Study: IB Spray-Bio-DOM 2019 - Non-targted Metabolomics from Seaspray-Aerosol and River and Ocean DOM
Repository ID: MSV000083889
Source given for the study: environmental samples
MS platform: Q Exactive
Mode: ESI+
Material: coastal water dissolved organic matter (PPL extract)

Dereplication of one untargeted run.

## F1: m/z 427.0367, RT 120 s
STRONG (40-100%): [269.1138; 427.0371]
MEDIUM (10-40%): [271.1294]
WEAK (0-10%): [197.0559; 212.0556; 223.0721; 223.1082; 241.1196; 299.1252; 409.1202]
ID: Unassigned.

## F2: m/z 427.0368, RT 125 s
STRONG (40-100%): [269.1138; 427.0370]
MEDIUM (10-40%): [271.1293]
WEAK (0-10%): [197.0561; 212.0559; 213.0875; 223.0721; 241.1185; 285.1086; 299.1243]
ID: No confident match or formula.

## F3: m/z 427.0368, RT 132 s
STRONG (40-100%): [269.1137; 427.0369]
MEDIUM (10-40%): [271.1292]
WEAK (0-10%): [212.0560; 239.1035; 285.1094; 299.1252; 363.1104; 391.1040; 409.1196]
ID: No confident match or formula.

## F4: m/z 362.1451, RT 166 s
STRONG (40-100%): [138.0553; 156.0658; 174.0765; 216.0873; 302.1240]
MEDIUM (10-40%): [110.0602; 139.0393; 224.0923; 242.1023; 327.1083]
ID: Composition C15H24NO9+; not identified further. Estimated probability 0.97.
Peak formulas, by exact mass: 327.1083 = C15H19O8+ (H2O + NH3 lost); 302.1240 = C13H20NO7+ (C2H4O2 lost); 242.1023 = C11H16NO5+ (C4H8O4 lost); 224.0923 = C11H14NO4+ (C4H10O5 lost); 216.0873 = C9H14NO5+ (C6H10O4 lost); 174.0765 = C7H12NO4+ (C8H12O5 lost); 156.0658 = C7H10NO3+; 139.0393 = C7H7O3+; 138.0553 = C7H8NO2+; 110.0602 = C6H8NO+

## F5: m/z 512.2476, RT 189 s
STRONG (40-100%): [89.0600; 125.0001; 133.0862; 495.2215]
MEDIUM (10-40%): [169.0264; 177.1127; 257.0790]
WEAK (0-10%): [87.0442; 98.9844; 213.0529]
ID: Likely formula C18H39O13P ([M+NH4]+, ion C18H43NO13P+). Class: Organic phosphoric acids and derivatives. Estimated probability 0.98.
Ranked candidates for C18H39O13P [M+NH4]+: O=P(O)(O)OCCOCCOCCOCCOCCOCCOCCOCCOCCO (in silico) 0.22; something else 0.78
Peak formulas, by exact mass: 495.2215 = C18H40O13P+ (NH3 lost); 257.0790 = C8H18O7P+; 213.0529 = C6H14O6P+; 169.0264 = C4H10O5P+; 125.0001 = C2H6O4P+; 98.9844 = H4O4P+; 89.0600 = C4H9O2+; 87.0442 = C4H7O2+

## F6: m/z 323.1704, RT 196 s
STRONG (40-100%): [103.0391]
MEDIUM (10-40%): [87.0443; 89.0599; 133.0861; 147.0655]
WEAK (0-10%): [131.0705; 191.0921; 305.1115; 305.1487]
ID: Composition C14H27O8+; not identified further. Estimated probability 1.00.
Ranked candidates for C14H26O8 [M+H]+: 1,4,7,10,13,16,19-heptaoxacyclohenicosan-2-one, O=C1COCCOCCOCCOCCOCCOCCO1 0.43; something else 0.57
Peak formulas, by exact mass: 191.0921 = C8H15O5+ (C6H12O3 lost); 147.0655 = C6H11O4+ (C8H16O4 lost); 131.0705 = C6H11O3+ (C8H16O5 lost); 103.0391 = C4H7O3+; 89.0599 = C4H9O2+; 87.0443 = C4H7O2+

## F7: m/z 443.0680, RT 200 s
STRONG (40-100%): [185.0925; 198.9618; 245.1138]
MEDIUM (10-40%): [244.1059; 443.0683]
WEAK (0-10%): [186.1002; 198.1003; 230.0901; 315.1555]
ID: No confident match or formula.

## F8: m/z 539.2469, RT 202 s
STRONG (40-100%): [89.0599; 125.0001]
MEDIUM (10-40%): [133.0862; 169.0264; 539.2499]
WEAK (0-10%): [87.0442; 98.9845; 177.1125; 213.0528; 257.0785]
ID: Likely formula C20H43O14P ([M+H]+, ion C20H44O14P+). Estimated probability 0.95.
Ranked candidates for C20H43O14P [M+H]+: O=P(O)(O)OCCOCCOCCOCCOCCOCCOCCOCCOCCOCCO (in silico) 0.09; O=P(O)(OCCOCCOCCOCCOCCO)OCCOCCOCCOCCOCCO (in silico) 0.08; something else 0.83
Peak formulas, by exact mass: 539.2499 = C20H44O14P+ precursor; 257.0785 = C8H18O7P+; 213.0528 = C6H14O6P+; 169.0264 = C4H10O5P+; 125.0001 = C2H6O4P+; 98.9845 = H4O4P+; 89.0599 = C4H9O2+; 87.0442 = C4H7O2+

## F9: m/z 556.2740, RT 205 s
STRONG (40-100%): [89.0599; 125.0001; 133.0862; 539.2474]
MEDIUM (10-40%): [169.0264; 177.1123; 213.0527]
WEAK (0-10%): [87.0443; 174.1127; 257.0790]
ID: Likely formula C20H43O14P ([M+NH4]+, ion C20H47NO14P+). Class: Organic phosphoric acids and derivatives. Estimated probability 0.92.
Ranked candidates for C20H43O14P [M+NH4]+: O=P(O)(O)OCCOCCOCCOCCOCCOCCOCCOCCOCCOCCO (in silico) 0.14; O=P(O)(OCCOCCOCCOCCOCCO)OCCOCCOCCOCCOCCO (in silico) 0.05; something else 0.81
Peak formulas, by exact mass: 539.2474 = C20H44O14P+ (NH3 lost); 257.0790 = C8H18O7P+; 213.0527 = C6H14O6P+; 174.1127 = C8H16NO3+; 169.0264 = C4H10O5P+; 125.0001 = C2H6O4P+; 89.0599 = C4H9O2+; 87.0443 = C4H7O2+

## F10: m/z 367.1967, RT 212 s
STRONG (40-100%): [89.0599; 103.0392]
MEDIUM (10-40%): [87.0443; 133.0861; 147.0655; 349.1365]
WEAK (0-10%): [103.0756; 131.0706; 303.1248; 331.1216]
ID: Composition C16H31O9+; not identified further. Estimated probability 0.93.
Peak formulas, by exact mass: 147.0655 = C6H11O4+; 131.0706 = C6H11O3+; 103.0756 = C5H11O2+; 103.0392 = C4H7O3+; 89.0599 = C4H9O2+; 87.0443 = C4H7O2+

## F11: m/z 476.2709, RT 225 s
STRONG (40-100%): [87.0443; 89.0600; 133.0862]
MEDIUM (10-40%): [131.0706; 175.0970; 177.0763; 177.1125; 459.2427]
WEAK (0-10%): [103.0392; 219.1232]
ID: Likely formula C19H38O12 ([M+NH4]+, ion C19H42NO12+). Estimated probability 0.97.
Peak formulas, by exact mass: 219.1232 = C10H19O5+; 177.0763 = C7H13O5+; 175.0970 = C8H15O4+; 131.0706 = C6H11O3+; 103.0392 = C4H7O3+; 89.0600 = C4H9O2+; 87.0443 = C4H7O2+

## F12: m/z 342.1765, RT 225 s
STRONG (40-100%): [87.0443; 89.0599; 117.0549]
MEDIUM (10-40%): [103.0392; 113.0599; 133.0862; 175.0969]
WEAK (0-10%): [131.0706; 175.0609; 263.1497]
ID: Best ion formula, uncertain: C13H28NO9+. Estimated probability 0.55.
Peak formulas, by exact mass: 263.1497 = C12H23O6+ (CH5NO3 lost); 175.0969 = C8H15O4+ (C5H13NO5 lost); 175.0609 = C7H11O5+ (C6H17NO4 lost); 131.0706 = C6H11O3+; 117.0549 = C5H9O3+; 113.0599 = C6H9O2+; 103.0392 = C4H7O3+; 89.0599 = C4H9O2+; 87.0443 = C4H7O2+

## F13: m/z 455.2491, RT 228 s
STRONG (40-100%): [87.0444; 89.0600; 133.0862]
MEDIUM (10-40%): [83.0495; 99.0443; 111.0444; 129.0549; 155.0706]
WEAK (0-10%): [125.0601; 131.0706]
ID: Composition C20H39O11+; not identified further. Estimated probability 0.94.
Peak formulas, by exact mass: 155.0706 = C8H11O3+; 131.0706 = C6H11O3+; 129.0549 = C6H9O3+; 125.0601 = C7H9O2+; 111.0444 = C6H7O2+; 99.0443 = C5H7O2+; 89.0600 = C4H9O2+; 87.0444 = C4H7O2+; 83.0495 = C5H7O+

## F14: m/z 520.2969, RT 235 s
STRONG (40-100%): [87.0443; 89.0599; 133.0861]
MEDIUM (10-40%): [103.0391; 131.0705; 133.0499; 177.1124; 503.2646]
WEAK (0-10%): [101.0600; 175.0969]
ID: Likely formula C21H42O13 ([M+NH4]+, ion C21H46NO13+). Estimated probability 0.97.
Peak formulas, by exact mass: 175.0969 = C8H15O4+; 133.0499 = C5H9O4+; 131.0705 = C6H11O3+; 103.0391 = C4H7O3+; 101.0600 = C5H9O2+; 89.0599 = C4H9O2+; 87.0443 = C4H7O2+

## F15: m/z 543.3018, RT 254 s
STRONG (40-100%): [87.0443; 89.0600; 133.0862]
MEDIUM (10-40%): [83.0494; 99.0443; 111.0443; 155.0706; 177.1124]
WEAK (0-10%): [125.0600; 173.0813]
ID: Composition C24H47O13+; not identified further. Estimated probability 0.97.
Peak formulas, by exact mass: 173.0813 = C8H13O4+; 155.0706 = C8H11O3+; 125.0600 = C7H9O2+; 111.0443 = C6H7O2+; 99.0443 = C5H7O2+; 89.0600 = C4H9O2+; 87.0443 = C4H7O2+; 83.0494 = C5H7O+

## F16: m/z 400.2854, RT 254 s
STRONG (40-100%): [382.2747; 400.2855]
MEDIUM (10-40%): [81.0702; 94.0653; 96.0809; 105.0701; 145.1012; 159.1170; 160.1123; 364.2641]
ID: Likely formula C25H37NO3 ([M+H]+, ion C25H38NO3+). Estimated probability 0.83.
Peak formulas, by exact mass: 400.2855 = C25H38NO3+ precursor; 382.2747 = C25H36NO2+ (H2O lost); 364.2641 = C25H34NO+ (2 H2O lost); 160.1123 = C11H14N+; 159.1170 = C12H15+; 145.1012 = C11H13+; 105.0701 = C8H9+; 96.0809 = C6H10N+; 94.0653 = C6H8N+; 81.0702 = C6H9+

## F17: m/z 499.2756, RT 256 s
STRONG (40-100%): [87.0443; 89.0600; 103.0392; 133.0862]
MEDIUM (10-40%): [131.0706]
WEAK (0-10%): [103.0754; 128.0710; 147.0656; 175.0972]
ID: Composition C22H43O12+; not identified further. Estimated probability 0.98.
Peak formulas, by exact mass: 175.0972 = C8H15O4+; 147.0656 = C6H11O4+; 131.0706 = C6H11O3+; 103.0754 = C5H11O2+; 103.0392 = C4H7O3+; 89.0600 = C4H9O2+; 87.0443 = C4H7O2+

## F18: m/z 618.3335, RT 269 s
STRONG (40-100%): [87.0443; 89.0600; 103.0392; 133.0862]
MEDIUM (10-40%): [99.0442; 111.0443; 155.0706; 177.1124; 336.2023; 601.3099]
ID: Likely formula C26H48O15 ([M+NH4]+, ion C26H52NO15+). Class: Furofurans. Estimated probability 0.92.
Peak formulas, by exact mass: 336.2023 = C15H30NO7+; 155.0706 = C8H11O3+; 111.0443 = C6H7O2+; 103.0392 = C4H7O3+; 99.0442 = C5H7O2+; 89.0600 = C4H9O2+; 87.0443 = C4H7O2+

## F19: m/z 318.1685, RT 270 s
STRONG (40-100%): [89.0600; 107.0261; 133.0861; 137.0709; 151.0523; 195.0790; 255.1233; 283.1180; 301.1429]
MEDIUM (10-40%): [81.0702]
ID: Composition C12H29ClNO6+; not identified further. Estimated probability 0.92.
Peak formulas, by exact mass: 151.0523 = C6H12ClO2+ (C6H17NO4 lost); 107.0261 = C4H8ClO+; 89.0600 = C4H9O2+; 81.0702 = C6H9+

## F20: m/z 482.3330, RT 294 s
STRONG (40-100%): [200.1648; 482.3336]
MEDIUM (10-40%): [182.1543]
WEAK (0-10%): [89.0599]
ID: Composition C23H48NO9+; not identified further. Estimated probability 0.91.
Peak formulas, by exact mass: 482.3336 = C23H48NO9+ precursor; 200.1648 = C11H22NO2+; 182.1543 = C11H20NO+; 89.0599 = C4H9O2+

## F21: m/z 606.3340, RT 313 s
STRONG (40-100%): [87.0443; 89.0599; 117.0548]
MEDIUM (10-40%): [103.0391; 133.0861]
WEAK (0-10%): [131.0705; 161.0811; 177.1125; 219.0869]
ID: Likely formula C25H48O15 ([M+NH4]+, ion C25H52NO15+). Estimated probability 0.94.
Peak formulas, by exact mass: 219.0869 = C9H15O6+; 161.0811 = C7H13O4+; 131.0705 = C6H11O3+; 117.0548 = C5H9O3+; 103.0391 = C4H7O3+; 89.0599 = C4H9O2+; 87.0443 = C4H7O2+

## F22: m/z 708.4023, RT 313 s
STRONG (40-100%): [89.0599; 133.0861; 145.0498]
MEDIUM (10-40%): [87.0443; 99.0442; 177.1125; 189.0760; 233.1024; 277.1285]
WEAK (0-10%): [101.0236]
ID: Likely formula C30H58O17 ([M+NH4]+, ion C30H62NO17+). Class: Carboxylic acids and derivatives. Estimated probability 0.98.
Ranked candidates for C30H58O17 [M+NH4]+: O=C(O)CCC(=O)OCCOCCOCCOCCOCCOCCOCCOCCOCCOCCOCCOCCOCCO (in silico) 0.11; something else 0.89
Peak formulas, by exact mass: 277.1285 = C12H21O7+; 233.1024 = C10H17O6+; 189.0760 = C8H13O5+; 145.0498 = C6H9O4+; 101.0236 = C4H5O3+; 99.0442 = C5H7O2+; 89.0599 = C4H9O2+; 87.0443 = C4H7O2+

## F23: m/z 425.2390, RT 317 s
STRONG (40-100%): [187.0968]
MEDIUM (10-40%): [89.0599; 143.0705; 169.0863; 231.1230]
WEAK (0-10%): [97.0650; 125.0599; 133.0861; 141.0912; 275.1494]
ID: Composition C19H37O10+; not identified further. Another ion of the same compound would help confirm this. Estimated probability 0.91.
Peak formulas, by exact mass: 275.1494 = C13H23O6+ (C6H14O4 lost); 231.1230 = C11H19O5+ (C8H18O5 lost); 187.0968 = C9H15O4+; 169.0863 = C9H13O3+; 143.0705 = C7H11O3+; 141.0912 = C8H13O2+; 125.0599 = C7H9O2+; 97.0650 = C6H9O+; 89.0599 = C4H9O2+

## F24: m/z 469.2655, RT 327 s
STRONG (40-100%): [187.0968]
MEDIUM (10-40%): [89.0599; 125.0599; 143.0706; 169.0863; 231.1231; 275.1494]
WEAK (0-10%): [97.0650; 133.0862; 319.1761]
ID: Likely formula C21H40O11 ([M+H]+, ion C21H41O11+). Estimated probability 0.91.
Peak formulas, by exact mass: 319.1761 = C15H27O7+ (C6H14O4 lost); 275.1494 = C13H23O6+ (C8H18O5 lost); 231.1231 = C11H19O5+; 187.0968 = C9H15O4+; 169.0863 = C9H13O3+; 143.0706 = C7H11O3+; 125.0599 = C7H9O2+; 97.0650 = C6H9O+; 89.0599 = C4H9O2+

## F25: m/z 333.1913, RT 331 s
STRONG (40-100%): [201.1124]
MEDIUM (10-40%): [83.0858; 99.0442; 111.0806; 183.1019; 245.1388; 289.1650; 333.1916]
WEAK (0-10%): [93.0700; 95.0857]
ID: Likely formula C16H28O7 ([M+H]+, ion C16H29O7+). Estimated probability 0.80.
Ranked candidates for C16H28O7 [M+H]+: O=C1CCCCCCC(=O)OCCOCCOCCOCCO1 (in silico) 0.19; something else 0.81
Peak formulas, by exact mass: 333.1916 = C16H29O7+ precursor; 289.1650 = C14H25O6+ (C2H4O lost); 245.1388 = C12H21O5+ (C4H8O2 lost); 201.1124 = C10H17O4+ (C6H12O3 lost); 183.1019 = C10H15O3+ (C6H14O4 lost); 111.0806 = C7H11O+; 99.0442 = C5H7O2+; 95.0857 = C7H11+; 93.0700 = C7H9+; 83.0858 = C6H11+

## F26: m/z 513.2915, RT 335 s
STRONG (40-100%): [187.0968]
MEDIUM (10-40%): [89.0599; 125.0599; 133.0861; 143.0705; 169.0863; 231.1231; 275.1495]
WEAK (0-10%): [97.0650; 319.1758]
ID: Likely formula C23H44O12 ([M+H]+, ion C23H45O12+). Estimated probability 0.97.
Ranked candidates for C23H44O12 [M+H]+: O=C(CCCCCC(=O)OCCOCCOCCOCCO)OCCOCCOCCOCCO (in silico) 0.14; O=C(CCCCCC(=O)OCCOCCOCCOCCOCCO)OCCOCCOCCO (in silico) 0.04; something else 0.82
Peak formulas, by exact mass: 319.1758 = C15H27O7+ (C8H18O5 lost); 275.1495 = C13H23O6+; 231.1231 = C11H19O5+; 187.0968 = C9H15O4+; 169.0863 = C9H13O3+; 143.0705 = C7H11O3+; 125.0599 = C7H9O2+; 97.0650 = C6H9O+; 89.0599 = C4H9O2+

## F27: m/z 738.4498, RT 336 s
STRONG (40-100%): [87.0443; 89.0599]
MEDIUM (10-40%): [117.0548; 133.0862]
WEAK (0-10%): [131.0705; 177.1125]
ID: Likely formula C32H64O17 ([M+NH4]+, ion C32H68NO17+). Estimated probability 0.95.
Ranked candidates for C32H64O17 [M+NH4]+: CC(=O)OCCOCCOCCOCCOCCOCCOCCOCCOCCOCCOCCOCCOCCOCCOCCO 0.44; something else 0.56
Peak formulas, by exact mass: 131.0705 = C6H11O3+; 117.0548 = C5H9O3+; 89.0599 = C4H9O2+; 87.0443 = C4H7O2+

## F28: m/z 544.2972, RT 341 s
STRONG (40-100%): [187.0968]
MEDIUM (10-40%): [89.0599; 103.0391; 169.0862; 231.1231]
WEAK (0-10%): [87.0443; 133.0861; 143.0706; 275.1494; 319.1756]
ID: Likely formula C23H42O13 ([M+NH4]+, ion C23H46NO13+). Class: Carboxylic acids and derivatives. Estimated probability 0.97.
Peak formulas, by exact mass: 319.1756 = C15H27O7+; 275.1494 = C13H23O6+; 231.1231 = C11H19O5+; 187.0968 = C9H15O4+; 169.0862 = C9H13O3+; 143.0706 = C7H11O3+; 103.0391 = C4H7O3+; 89.0599 = C4H9O2+; 87.0443 = C4H7O2+

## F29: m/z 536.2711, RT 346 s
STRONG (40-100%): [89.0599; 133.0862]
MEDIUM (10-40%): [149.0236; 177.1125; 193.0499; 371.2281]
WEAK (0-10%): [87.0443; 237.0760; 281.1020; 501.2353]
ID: Likely formula C24H38O12 ([M+NH4]+, ion C24H42NO12+). Class: Benzene and substituted derivatives. Estimated probability 0.99.
Ranked candidates for C24H38O12 [M+NH4]+: O=C(O)c1ccccc1C(=O)OCCOCCOCCOCCOCCOCCOCCOCCO (in silico) 0.16; O=C(OCCOCCOCCOCCO)c1ccccc1C(=O)OCCOCCOCCOCCO 0.03; something else 0.81
Peak formulas, by exact mass: 501.2353 = C24H37O11+ (H2O + NH3 lost); 371.2281 = C16H35O9+ (C8H7NO3 lost); 281.1020 = C14H17O6+; 237.0760 = C12H13O5+; 193.0499 = C10H9O4+; 149.0236 = C8H5O3+; 89.0599 = C4H9O2+; 87.0443 = C4H7O2+

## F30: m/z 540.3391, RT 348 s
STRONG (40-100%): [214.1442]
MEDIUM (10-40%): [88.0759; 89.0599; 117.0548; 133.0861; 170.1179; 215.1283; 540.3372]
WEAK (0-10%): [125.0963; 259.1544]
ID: Likely formula C25H49NO11 ([M+H]+, ion C25H50NO11+). Estimated probability 0.99.
Ranked candidates for C25H49NO11 [M+H]+: NC(=O)CCCCCCCC(=O)OCCOCCOCCOCCOCCOCCOCCOCCO (in silico) 0.14; something else 0.86
Peak formulas, by exact mass: 540.3372 = C25H50NO11+ precursor; 259.1544 = C13H23O5+; 215.1283 = C11H19O4+; 214.1442 = C11H20NO3+; 170.1179 = C9H16NO2+; 125.0963 = C8H13O+; 117.0548 = C5H9O3+; 89.0599 = C4H9O2+; 88.0759 = C4H10NO+

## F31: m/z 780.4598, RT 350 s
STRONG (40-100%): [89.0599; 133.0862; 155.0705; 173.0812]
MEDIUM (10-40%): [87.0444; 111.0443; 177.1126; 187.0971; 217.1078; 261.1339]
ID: Likely formula C34H66O18 ([M+NH4]+, ion C34H70NO18+). Estimated probability 0.91.
Peak formulas, by exact mass: 261.1339 = C12H21O6+; 217.1078 = C10H17O5+; 187.0971 = C9H15O4+; 173.0812 = C8H13O4+; 155.0705 = C8H11O3+; 111.0443 = C6H7O2+; 89.0599 = C4H9O2+; 87.0444 = C4H7O2+

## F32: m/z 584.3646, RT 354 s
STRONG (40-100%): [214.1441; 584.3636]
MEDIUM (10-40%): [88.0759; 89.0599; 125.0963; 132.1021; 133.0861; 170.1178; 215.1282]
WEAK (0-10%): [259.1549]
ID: Likely formula C27H53NO12 ([M+H]+, ion C27H54NO12+). Estimated probability 0.97.
Peak formulas, by exact mass: 584.3636 = C27H54NO12+ precursor; 259.1549 = C13H23O5+; 215.1282 = C11H19O4+; 214.1441 = C11H20NO3+; 170.1178 = C9H16NO2+; 132.1021 = C6H14NO2+; 125.0963 = C8H13O+; 89.0599 = C4H9O2+; 88.0759 = C4H10NO+

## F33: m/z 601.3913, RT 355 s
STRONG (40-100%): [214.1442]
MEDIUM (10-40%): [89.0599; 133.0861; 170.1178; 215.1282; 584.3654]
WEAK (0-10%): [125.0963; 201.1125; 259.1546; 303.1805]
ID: Composition C27H57N2O12+; not identified further. Another ion of the same compound would help confirm this. Estimated probability 0.95.
Peak formulas, by exact mass: 584.3654 = C27H54NO12+ (NH3 lost); 303.1805 = C15H27O6+; 259.1546 = C13H23O5+; 215.1282 = C11H19O4+; 214.1442 = C11H20NO3+; 201.1125 = C10H17O4+; 170.1178 = C9H16NO2+; 125.0963 = C8H13O+; 89.0599 = C4H9O2+

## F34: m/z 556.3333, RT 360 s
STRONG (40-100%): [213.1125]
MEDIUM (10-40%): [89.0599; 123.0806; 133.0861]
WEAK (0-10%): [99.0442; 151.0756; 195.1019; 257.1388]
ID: Likely formula C25H46O12 ([M+NH4]+, ion C25H50NO12+). Estimated probability 0.97.
Peak formulas, by exact mass: 257.1388 = C13H21O5+; 213.1125 = C11H17O4+; 195.1019 = C11H15O3+; 151.0756 = C9H11O2+; 123.0806 = C8H11O+; 99.0442 = C5H7O2+; 89.0599 = C4H9O2+

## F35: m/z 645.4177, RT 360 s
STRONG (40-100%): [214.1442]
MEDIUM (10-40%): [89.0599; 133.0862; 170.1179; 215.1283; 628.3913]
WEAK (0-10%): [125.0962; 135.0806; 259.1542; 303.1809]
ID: Composition C29H61N2O13+; not identified further. Another ion of the same compound would help confirm this. Estimated probability 0.96.
Peak formulas, by exact mass: 628.3913 = C29H58NO13+ (NH3 lost); 303.1809 = C15H27O6+; 259.1542 = C13H23O5+; 215.1283 = C11H19O4+; 214.1442 = C11H20NO3+; 170.1179 = C9H16NO2+; 135.0806 = C9H11O+; 125.0962 = C8H13O+; 89.0599 = C4H9O2+

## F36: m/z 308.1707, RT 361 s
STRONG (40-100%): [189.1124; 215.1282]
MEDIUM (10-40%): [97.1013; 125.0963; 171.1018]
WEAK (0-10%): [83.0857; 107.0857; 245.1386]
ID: Likely formula C13H22O7 ([M+NH4]+, ion C13H26NO7+). Estimated probability 1.00.
Ranked candidates for C13H22O7 [M+NH4]+: O=C(O)CCCCCCCC(=O)OCCOCC(=O)O (in silico) 0.11; something else 0.89
Peak formulas, by exact mass: 245.1386 = C12H21O5+ (CH5NO2 lost); 215.1282 = C11H19O4+ (C2H7NO3 lost); 189.1124 = C9H17O4+ (C4H9NO3 lost); 171.1018 = C9H15O3+ (C4H11NO4 lost); 125.0963 = C8H13O+ (C5H13NO6 lost); 107.0857 = C8H11+; 97.1013 = C7H13+; 83.0857 = C6H11+

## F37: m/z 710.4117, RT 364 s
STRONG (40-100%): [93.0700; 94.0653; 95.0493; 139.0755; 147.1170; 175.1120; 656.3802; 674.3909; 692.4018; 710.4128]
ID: Composition C37H60NO12+; not identified further. Estimated probability 0.97.
Peak formulas, by exact mass: 710.4128 = C37H60NO12+ precursor; 692.4018 = C37H58NO11+ (H2O lost); 674.3909 = C37H56NO10+ (2 H2O lost); 656.3802 = C37H54NO9+ (3 H2O lost); 175.1120 = C12H15O+; 147.1170 = C11H15+; 139.0755 = C8H11O2+; 95.0493 = C6H7O+; 94.0653 = C6H8N+; 93.0700 = C7H9+

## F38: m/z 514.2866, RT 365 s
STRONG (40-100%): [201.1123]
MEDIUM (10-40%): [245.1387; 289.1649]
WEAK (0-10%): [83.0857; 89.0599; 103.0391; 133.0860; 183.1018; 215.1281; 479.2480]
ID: Likely formula C22H40O12 ([M+NH4]+, ion C22H44NO12+). Class: Carboxylic acids and derivatives. Estimated probability 0.95.
Peak formulas, by exact mass: 479.2480 = C22H39O11+ (H2O + NH3 lost); 289.1649 = C14H25O6+; 245.1387 = C12H21O5+; 215.1281 = C11H19O4+; 201.1123 = C10H17O4+; 183.1018 = C10H15O3+; 103.0391 = C4H7O3+; 89.0599 = C4H9O2+; 83.0857 = C6H11+
